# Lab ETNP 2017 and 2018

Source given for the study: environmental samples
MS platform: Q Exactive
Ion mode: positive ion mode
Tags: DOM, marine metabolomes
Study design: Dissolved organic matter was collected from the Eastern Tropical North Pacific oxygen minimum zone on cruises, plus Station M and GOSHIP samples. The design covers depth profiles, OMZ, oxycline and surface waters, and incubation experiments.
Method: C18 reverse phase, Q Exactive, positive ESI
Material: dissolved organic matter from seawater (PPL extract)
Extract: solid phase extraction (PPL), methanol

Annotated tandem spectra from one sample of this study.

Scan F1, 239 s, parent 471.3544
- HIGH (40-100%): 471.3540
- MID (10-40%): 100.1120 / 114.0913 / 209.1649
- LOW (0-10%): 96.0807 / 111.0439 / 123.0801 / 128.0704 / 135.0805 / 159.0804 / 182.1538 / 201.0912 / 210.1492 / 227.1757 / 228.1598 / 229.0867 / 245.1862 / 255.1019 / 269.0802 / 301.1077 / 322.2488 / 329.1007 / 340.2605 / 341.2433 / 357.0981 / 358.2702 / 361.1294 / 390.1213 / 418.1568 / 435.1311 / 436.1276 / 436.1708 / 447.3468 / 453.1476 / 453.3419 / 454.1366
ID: Likely formula C24H46N4O5 ([M+H]+, ion C24H47N4O5+). Likely class: Fatty Acyls.
Peak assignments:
- m/z 471.3540 C24H47N4O5+ precursor
- m/z 358.2702 C18H36N3O4+
- m/z 341.2433 C18H33N2O4+
- m/z 340.2605 C18H34N3O3+
- m/z 322.2488 C18H32N3O2+
- m/z 255.1019 C16H15O3+
- m/z 245.1862 C12H25N2O3+
- m/z 229.0867 C14H13O3+
- m/z 228.1598 C12H22NO3+
- m/z 227.1757 C12H23N2O2+
- m/z 210.1492 C12H20NO2+
- m/z 209.1649 C12H21N2O+
- m/z 201.0912 C13H13O2+
- m/z 182.1538 C11H20NO+
- m/z 159.0804 C11H11O+
- m/z 135.0805 C9H11O+
- m/z 128.0704 C6H10NO2+
- m/z 123.0801 C8H11O+
- m/z 114.0913 C6H12NO+
- m/z 111.0439 C6H7O2+
- m/z 100.1120 C6H14N+
- m/z 96.0807 C6H10N+

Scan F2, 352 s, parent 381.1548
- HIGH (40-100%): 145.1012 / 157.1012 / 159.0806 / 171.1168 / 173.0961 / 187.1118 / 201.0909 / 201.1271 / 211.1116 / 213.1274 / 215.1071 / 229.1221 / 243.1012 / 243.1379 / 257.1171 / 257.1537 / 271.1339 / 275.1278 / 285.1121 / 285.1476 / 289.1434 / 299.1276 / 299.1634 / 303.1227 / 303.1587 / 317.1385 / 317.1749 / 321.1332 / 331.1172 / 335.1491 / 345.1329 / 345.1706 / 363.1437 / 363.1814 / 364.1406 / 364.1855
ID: No annotation.

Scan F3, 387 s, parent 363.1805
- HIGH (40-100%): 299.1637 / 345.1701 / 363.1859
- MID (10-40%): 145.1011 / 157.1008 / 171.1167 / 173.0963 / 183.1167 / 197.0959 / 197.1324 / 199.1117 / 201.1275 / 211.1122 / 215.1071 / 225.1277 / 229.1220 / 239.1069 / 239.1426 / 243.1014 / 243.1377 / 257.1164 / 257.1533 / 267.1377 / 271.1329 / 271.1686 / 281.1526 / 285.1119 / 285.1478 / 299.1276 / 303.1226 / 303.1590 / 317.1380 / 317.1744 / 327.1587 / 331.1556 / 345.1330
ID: Unassigned.

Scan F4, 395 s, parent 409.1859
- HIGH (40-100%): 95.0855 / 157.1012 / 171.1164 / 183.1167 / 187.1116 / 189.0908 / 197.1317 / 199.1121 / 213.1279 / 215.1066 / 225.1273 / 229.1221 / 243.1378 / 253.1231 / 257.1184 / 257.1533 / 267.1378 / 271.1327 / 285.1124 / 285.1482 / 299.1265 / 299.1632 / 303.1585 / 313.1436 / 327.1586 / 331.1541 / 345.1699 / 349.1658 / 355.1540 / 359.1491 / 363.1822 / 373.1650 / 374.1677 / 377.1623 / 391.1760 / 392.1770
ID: No annotation.

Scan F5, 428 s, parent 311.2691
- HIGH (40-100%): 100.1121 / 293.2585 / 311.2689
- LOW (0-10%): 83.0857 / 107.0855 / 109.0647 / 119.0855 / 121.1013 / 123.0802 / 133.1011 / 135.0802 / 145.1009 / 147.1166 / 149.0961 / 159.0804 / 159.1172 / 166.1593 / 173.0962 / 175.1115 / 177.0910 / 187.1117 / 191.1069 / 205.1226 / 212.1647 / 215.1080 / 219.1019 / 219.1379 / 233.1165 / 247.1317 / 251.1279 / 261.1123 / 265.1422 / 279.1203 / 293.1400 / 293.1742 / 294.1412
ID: Tentative composition C18H35N2O2+.
Peak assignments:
- m/z 311.2689 C18H35N2O2+ precursor
- m/z 293.2585 C18H33N2O+
- m/z 212.1647 C12H22NO2+
- m/z 166.1593 C11H20N+
- m/z 121.1013 C9H13+
- m/z 100.1121 C6H14N+
- m/z 83.0857 C6H11+

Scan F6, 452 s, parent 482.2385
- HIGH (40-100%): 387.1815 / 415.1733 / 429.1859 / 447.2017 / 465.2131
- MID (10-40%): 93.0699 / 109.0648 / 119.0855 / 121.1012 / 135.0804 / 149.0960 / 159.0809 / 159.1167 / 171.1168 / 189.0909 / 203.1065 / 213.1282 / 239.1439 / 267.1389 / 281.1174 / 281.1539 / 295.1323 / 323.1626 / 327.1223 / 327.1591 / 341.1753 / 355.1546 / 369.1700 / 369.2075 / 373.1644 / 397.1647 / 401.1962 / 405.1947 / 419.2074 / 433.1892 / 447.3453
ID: Likely formula C24H32O9 ([M+NH4]+, ion C24H36NO9+).
Peak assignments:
- m/z 465.2131 C24H33O9+
- m/z 447.2017 C24H31O8+
- m/z 419.2074 C23H31O7+
- m/z 401.1962 C23H29O6+
- m/z 397.1647 C23H25O6+
- m/z 387.1815 C22H27O6+
- m/z 373.1644 C21H25O6+
- m/z 369.1700 C22H25O5+
- m/z 355.1546 C21H23O5+
- m/z 341.1753 C21H25O4+
- m/z 239.1439 C17H19O+
- m/z 213.1282 C15H17O+
- m/z 203.1065 C13H15O2+
- m/z 189.0909 C12H13O2+
- m/z 171.1168 C13H15+
- m/z 159.1167 C12H15+
- m/z 159.0809 C11H11O+
- m/z 149.0960 C10H13O+
- m/z 135.0804 C9H11O+
- m/z 121.1012 C9H13+
- m/z 119.0855 C9H11+
- m/z 109.0648 C7H9O+
- m/z 93.0699 C7H9+

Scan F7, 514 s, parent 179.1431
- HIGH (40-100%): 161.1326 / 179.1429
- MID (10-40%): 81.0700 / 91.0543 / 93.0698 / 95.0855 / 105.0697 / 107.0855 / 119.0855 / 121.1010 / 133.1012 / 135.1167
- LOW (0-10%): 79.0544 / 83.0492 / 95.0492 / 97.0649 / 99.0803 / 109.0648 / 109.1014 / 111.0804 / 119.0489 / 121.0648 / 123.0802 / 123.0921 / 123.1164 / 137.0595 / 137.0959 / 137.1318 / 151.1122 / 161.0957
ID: Ion formula C12H19O+; adduct and structure open.
Peak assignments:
- m/z 179.1429 C12H19O+ precursor
- m/z 161.1326 C12H17+
- m/z 137.1318 C10H17+
- m/z 137.0959 C9H13O+
- m/z 135.1167 C10H15+
- m/z 133.1012 C10H13+
- m/z 123.1164 C9H15+
- m/z 123.0802 C8H11O+
- m/z 121.1010 C9H13+
- m/z 119.0855 C9H11+
- m/z 109.0648 C7H9O+
- m/z 107.0855 C8H11+
- m/z 105.0697 C8H9+
- m/z 99.0803 C6H11O+
- m/z 97.0649 C6H9O+
- m/z 95.0855 C7H11+
- m/z 93.0698 C7H9+
- m/z 91.0543 C7H7+
- m/z 83.0492 C5H7O+
- m/z 81.0700 C6H9+
- m/z 79.0544 C6H7+

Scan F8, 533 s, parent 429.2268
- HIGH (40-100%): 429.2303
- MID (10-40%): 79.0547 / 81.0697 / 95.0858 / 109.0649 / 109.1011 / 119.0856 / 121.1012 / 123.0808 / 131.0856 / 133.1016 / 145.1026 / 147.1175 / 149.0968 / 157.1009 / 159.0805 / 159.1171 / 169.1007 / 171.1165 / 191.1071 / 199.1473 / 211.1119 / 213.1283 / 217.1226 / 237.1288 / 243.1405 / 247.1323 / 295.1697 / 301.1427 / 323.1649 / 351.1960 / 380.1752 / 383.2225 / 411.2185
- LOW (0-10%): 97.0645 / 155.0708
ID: Ion formula C25H33O6+; adduct and structure open.
Possible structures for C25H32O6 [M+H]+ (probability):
- andilesin A, CC1(C)OC(=O)C=CC2(C)C1CCC13CC4(C)C(=O)C(C)(CC21)C31COC(=O)C1C4O (0.09)
- Insuetolide A, CC12CC3C(=O)OCC34OC3(CCC5C(C)(C)OC(=O)C=CC5(C)C3CC4(C)C1=O)C2 (0.04)
- other (0.87)
Peak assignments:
- m/z 429.2303 C25H33O6+ precursor
- m/z 383.2225 C24H31O4+
- m/z 351.1960 C23H27O3+
- m/z 323.1649 C21H23O3+
- m/z 301.1427 C18H21O4+
- m/z 295.1697 C20H23O2+
- m/z 247.1323 C15H19O3+
- m/z 217.1226 C14H17O2+
- m/z 213.1283 C15H17O+
- m/z 211.1119 C15H15O+
- m/z 199.1473 C15H19+
- m/z 191.1071 C12H15O2+
- m/z 171.1165 C13H15+
- m/z 169.1007 C13H13+
- m/z 159.1171 C12H15+
- m/z 159.0805 C11H11O+
- m/z 157.1009 C12H13+
- m/z 155.0708 C8H11O3+
- m/z 149.0968 C10H13O+
- m/z 147.1175 C11H15+
- m/z 133.1016 C10H13+
- m/z 131.0856 C10H11+
- m/z 123.0808 C8H11O+
- m/z 121.1012 C9H13+
- m/z 119.0856 C9H11+
- m/z 109.1011 C8H13+
- m/z 109.0649 C7H9O+
- m/z 97.0645 C6H9O+
- m/z 95.0858 C7H11+
- m/z 81.0697 C6H9+
- m/z 79.0547 C6H7+

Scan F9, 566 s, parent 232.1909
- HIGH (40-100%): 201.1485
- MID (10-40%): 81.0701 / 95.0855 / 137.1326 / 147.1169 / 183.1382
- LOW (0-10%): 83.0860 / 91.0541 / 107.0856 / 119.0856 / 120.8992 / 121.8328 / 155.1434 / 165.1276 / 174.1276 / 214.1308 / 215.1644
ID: Ion formula C12H26NO3+; adduct and structure open. Likely class: Fatty Acyls.
Peak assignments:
- m/z 215.1644 C12H23O3+
- m/z 201.1485 C11H21O3+
- m/z 183.1382 C11H19O2+
- m/z 147.1169 C11H15+
- m/z 137.1326 C10H17+
- m/z 95.0855 C7H11+
- m/z 83.0860 C6H11+
- m/z 81.0701 C6H9+

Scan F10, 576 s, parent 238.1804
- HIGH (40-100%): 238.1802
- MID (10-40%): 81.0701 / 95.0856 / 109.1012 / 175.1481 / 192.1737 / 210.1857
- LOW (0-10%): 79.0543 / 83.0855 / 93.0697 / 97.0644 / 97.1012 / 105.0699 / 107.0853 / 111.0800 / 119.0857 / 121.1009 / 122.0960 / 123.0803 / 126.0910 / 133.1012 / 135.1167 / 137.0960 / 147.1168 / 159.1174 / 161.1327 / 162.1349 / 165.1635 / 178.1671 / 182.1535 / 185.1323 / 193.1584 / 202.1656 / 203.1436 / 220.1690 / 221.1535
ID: Ion formula C14H24NO2+; adduct and structure open.
Peak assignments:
- m/z 238.1802 C14H24NO2+ precursor
- m/z 221.1535 C14H21O2+
- m/z 220.1690 C14H22NO+
- m/z 210.1857 C13H24NO+
- m/z 203.1436 C14H19O+
- m/z 193.1584 C13H21O+
- m/z 185.1323 C14H17+
- m/z 182.1535 C11H20NO+
- m/z 175.1481 C13H19+
- m/z 165.1635 C12H21+
- m/z 161.1327 C12H17+
- m/z 159.1174 C12H15+
- m/z 147.1168 C11H15+
- m/z 137.0960 C9H13O+
- m/z 135.1167 C10H15+
- m/z 133.1012 C10H13+
- m/z 126.0910 C7H12NO+
- m/z 123.0803 C8H11O+
- m/z 122.0960 C8H12N+
- m/z 121.1009 C9H13+
- m/z 119.0857 C9H11+
- m/z 111.0800 C7H11O+
- m/z 109.1012 C8H13+
- m/z 107.0853 C8H11+
- m/z 105.0699 C8H9+
- m/z 97.1012 C7H13+
- m/z 97.0644 C6H9O+
- m/z 95.0856 C7H11+
- m/z 93.0697 C7H9+
- m/z 83.0855 C6H11+
- m/z 81.0701 C6H9+
- m/z 79.0543 C6H7+

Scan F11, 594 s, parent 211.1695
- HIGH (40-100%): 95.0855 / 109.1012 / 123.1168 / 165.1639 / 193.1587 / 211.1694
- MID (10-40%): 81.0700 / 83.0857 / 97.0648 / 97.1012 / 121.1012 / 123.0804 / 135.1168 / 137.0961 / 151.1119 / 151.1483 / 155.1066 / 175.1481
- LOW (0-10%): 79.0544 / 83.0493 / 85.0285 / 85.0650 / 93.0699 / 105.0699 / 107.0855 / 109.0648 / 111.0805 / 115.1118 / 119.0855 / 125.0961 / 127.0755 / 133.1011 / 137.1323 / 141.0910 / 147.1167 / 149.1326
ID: Level 3: related to the [M+H-H2O]+ ion of 2-(6-hydroxy-6-methyloctyl)-2H-furan-5-one, CCC(C)(O)CCCCCC1C=CC(=O)O1, with +H2 (+2.0157 Da). That gives C13H23O2+. Suggests two more hydrogens (a reduced form). The link is tentative.
Peak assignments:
- m/z 211.1694 C13H23O2+ precursor
- m/z 193.1587 C13H21O+
- m/z 175.1481 C13H19+
- m/z 165.1639 C12H21+
- m/z 155.1066 C9H15O2+
- m/z 151.1483 C11H19+
- m/z 151.1119 C10H15O+
- m/z 149.1326 C11H17+
- m/z 147.1167 C11H15+
- m/z 141.0910 C8H13O2+
- m/z 137.1323 C10H17+
- m/z 137.0961 C9H13O+
- m/z 135.1168 C10H15+
- m/z 133.1011 C10H13+
- m/z 127.0755 C7H11O2+
- m/z 125.0961 C8H13O+
- m/z 123.1168 C9H15+
- m/z 123.0804 C8H11O+
- m/z 121.1012 C9H13+
- m/z 111.0805 C7H11O+
- m/z 109.1012 C8H13+
- m/z 109.0648 C7H9O+
- m/z 107.0855 C8H11+
- m/z 105.0699 C8H9+
- m/z 97.1012 C7H13+
- m/z 97.0648 C6H9O+
- m/z 95.0855 C7H11+
- m/z 93.0699 C7H9+
- m/z 85.0650 C5H9O+
- m/z 83.0857 C6H11+
- m/z 83.0493 C5H7O+
- m/z 81.0700 C6H9+
- m/z 79.0544 C6H7+

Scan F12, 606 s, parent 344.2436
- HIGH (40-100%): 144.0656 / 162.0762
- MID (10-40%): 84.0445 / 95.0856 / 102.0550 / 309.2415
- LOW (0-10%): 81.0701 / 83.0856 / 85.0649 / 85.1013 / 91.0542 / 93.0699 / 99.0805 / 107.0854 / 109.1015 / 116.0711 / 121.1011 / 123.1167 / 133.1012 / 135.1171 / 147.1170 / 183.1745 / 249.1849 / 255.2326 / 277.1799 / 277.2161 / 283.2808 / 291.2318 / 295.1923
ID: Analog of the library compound (CCCCCCCCCCCCC(=O)NC(CCCC(=O)O)C(=O)O); mass difference -14.0157, -CH2. That gives C18H33NO5 ([M+H]+). The link is tentative.
Peak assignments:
- m/z 183.1745 C12H23O+
- m/z 162.0762 C6H12NO4+
- m/z 144.0656 C6H10NO3+
- m/z 123.1167 C9H15+
- m/z 116.0711 C5H10NO2+
- m/z 109.1015 C8H13+
- m/z 102.0550 C4H8NO2+
- m/z 95.0856 C7H11+
- m/z 85.1013 C6H13+
- m/z 84.0445 C4H6NO+
- m/z 81.0701 C6H9+

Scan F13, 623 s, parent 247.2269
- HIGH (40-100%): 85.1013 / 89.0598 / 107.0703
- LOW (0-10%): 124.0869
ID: Ion formula C14H31O3+; adduct and structure open. Likely class: Organooxygen compounds.
Peak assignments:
- m/z 107.0703 C4H11O3+
- m/z 85.1013 C6H13+

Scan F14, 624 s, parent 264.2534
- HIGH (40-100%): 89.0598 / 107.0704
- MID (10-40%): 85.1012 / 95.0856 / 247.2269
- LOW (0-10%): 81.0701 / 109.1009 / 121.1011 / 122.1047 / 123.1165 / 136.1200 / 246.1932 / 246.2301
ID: Likely formula C14H30O3 ([M+NH4]+, ion C14H34NO3+). Likely class: Organooxygen compounds.
Possible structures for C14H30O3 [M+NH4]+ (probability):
- 2-(2-decoxyethoxy)ethanol, CCCCCCCCCCOCCOCCO (0.30)
- 2-[2-(8-methylnonoxy)ethoxy]ethanol, CC(C)CCCCCCCOCCOCCO (0.07)
- other (0.63)
Peak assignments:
- m/z 247.2269 C14H31O3+
- m/z 123.1165 C9H15+
- m/z 121.1011 C9H13+
- m/z 109.1009 C8H13+
- m/z 107.0704 C4H11O3+
- m/z 95.0856 C7H11+
- m/z 85.1012 C6H13+
- m/z 81.0701 C6H9+

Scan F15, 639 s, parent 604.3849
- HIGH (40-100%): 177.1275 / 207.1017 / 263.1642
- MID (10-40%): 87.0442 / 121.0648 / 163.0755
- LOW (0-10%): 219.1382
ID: Ion formula C34H54NO8+; adduct and structure open. Likely class: Benzene and substituted derivatives.
Peak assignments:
- m/z 263.1642 C16H23O3+
- m/z 219.1382 C14H19O2+
- m/z 207.1017 C12H15O3+
- m/z 177.1275 C12H17O+
- m/z 163.0755 C10H11O2+
- m/z 121.0648 C8H9O+
- m/z 87.0442 C4H7O2+

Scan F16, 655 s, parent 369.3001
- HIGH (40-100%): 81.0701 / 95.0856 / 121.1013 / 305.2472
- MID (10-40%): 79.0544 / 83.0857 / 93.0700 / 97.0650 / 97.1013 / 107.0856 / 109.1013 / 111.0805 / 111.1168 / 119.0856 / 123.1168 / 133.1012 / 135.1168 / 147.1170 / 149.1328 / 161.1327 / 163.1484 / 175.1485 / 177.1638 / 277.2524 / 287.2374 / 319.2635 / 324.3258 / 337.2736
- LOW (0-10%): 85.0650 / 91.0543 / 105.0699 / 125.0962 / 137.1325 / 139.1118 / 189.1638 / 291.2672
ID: Likely formula C22H40O4 ([M+H]+, ion C22H41O4+). Likely class: Fatty Acyls.
Possible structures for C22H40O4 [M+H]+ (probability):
- dimethyl (E)-icos-10-enedioate, COC(=O)CCCCCCCCC=CCCCCCCCCC(=O)OC (0.47)
- other (0.53)
Peak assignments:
- m/z 337.2736 C21H37O3+
- m/z 319.2635 C21H35O2+
- m/z 305.2472 C20H33O2+
- m/z 287.2374 C20H31O+
- m/z 277.2524 C19H33O+
- m/z 189.1638 C14H21+
- m/z 177.1638 C13H21+
- m/z 175.1485 C13H19+
- m/z 163.1484 C12H19+
- m/z 161.1327 C12H17+
- m/z 149.1328 C11H17+
- m/z 147.1170 C11H15+
- m/z 139.1118 C9H15O+
- m/z 137.1325 C10H17+
- m/z 135.1168 C10H15+
- m/z 133.1012 C10H13+
- m/z 125.0962 C8H13O+
- m/z 123.1168 C9H15+
- m/z 121.1013 C9H13+
- m/z 119.0856 C9H11+
- m/z 111.1168 C8H15+
- m/z 111.0805 C7H11O+
- m/z 109.1013 C8H13+
- m/z 107.0856 C8H11+
- m/z 105.0699 C8H9+
- m/z 97.1013 C7H13+
- m/z 97.0650 C6H9O+
- m/z 95.0856 C7H11+
- m/z 93.0700 C7H9+
- m/z 91.0543 C7H7+
- m/z 85.0650 C5H9O+
- m/z 83.0857 C6H11+
- m/z 81.0701 C6H9+
- m/z 79.0544 C6H7+

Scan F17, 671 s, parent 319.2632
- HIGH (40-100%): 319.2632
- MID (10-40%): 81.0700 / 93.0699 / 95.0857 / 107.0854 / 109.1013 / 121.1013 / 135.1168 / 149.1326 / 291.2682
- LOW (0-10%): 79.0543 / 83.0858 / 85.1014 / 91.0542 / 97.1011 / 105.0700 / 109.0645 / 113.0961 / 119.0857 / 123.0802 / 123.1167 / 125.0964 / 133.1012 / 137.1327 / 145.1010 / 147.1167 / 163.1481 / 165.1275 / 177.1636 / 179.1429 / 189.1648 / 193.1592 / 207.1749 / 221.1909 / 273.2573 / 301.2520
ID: Ion formula C21H35O2+; adduct and structure open.
Peak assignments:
- m/z 319.2632 C21H35O2+ precursor
- m/z 301.2520 C21H33O+
- m/z 291.2682 C20H35O+
- m/z 273.2573 C20H33+
- m/z 221.1909 C15H25O+
- m/z 207.1749 C14H23O+
- m/z 193.1592 C13H21O+
- m/z 189.1648 C14H21+
- m/z 179.1429 C12H19O+
- m/z 177.1636 C13H21+
- m/z 165.1275 C11H17O+
- m/z 163.1481 C12H19+
- m/z 149.1326 C11H17+
- m/z 147.1167 C11H15+
- m/z 145.1010 C11H13+
- m/z 137.1327 C10H17+
- m/z 135.1168 C10H15+
- m/z 133.1012 C10H13+
- m/z 125.0964 C8H13O+
- m/z 123.1167 C9H15+
- m/z 123.0802 C8H11O+
- m/z 121.1013 C9H13+
- m/z 119.0857 C9H11+
- m/z 113.0961 C7H13O+
- m/z 109.1013 C8H13+
- m/z 109.0645 C7H9O+
- m/z 107.0854 C8H11+
- m/z 105.0700 C8H9+
- m/z 97.1011 C7H13+
- m/z 95.0857 C7H11+
- m/z 93.0699 C7H9+
- m/z 91.0542 C7H7+
- m/z 85.1014 C6H13+
- m/z 83.0858 C6H11+
- m/z 81.0700 C6H9+
- m/z 79.0543 C6H7+

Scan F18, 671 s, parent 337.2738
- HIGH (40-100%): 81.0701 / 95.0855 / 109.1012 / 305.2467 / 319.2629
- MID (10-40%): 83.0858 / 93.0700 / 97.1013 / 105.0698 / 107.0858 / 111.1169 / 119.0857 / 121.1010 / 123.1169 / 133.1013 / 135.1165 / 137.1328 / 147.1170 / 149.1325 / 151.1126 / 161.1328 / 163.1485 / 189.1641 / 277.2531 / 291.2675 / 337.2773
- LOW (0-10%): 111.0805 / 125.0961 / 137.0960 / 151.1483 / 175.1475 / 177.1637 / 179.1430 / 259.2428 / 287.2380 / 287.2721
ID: Ion formula C21H37O3+; adduct and structure open.
Peak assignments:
- m/z 337.2773 C21H37O3+ precursor
- m/z 319.2629 C21H35O2+
- m/z 305.2467 C20H33O2+
- m/z 291.2675 C20H35O+
- m/z 287.2380 C20H31O+
- m/z 277.2531 C19H33O+
- m/z 259.2428 C19H31+
- m/z 189.1641 C14H21+
- m/z 179.1430 C12H19O+
- m/z 177.1637 C13H21+
- m/z 175.1475 C13H19+
- m/z 163.1485 C12H19+
- m/z 161.1328 C12H17+
- m/z 151.1483 C11H19+
- m/z 151.1126 C10H15O+
- m/z 149.1325 C11H17+
- m/z 147.1170 C11H15+
- m/z 137.1328 C10H17+
- m/z 137.0960 C9H13O+
- m/z 135.1165 C10H15+
- m/z 133.1013 C10H13+
- m/z 125.0961 C8H13O+
- m/z 123.1169 C9H15+
- m/z 121.1010 C9H13+
- m/z 119.0857 C9H11+
- m/z 111.1169 C8H15+
- m/z 111.0805 C7H11O+
- m/z 109.1012 C8H13+
- m/z 107.0858 C8H11+
- m/z 105.0698 C8H9+
- m/z 97.1013 C7H13+
- m/z 95.0855 C7H11+
- m/z 93.0700 C7H9+
- m/z 83.0858 C6H11+
- m/z 81.0701 C6H9+
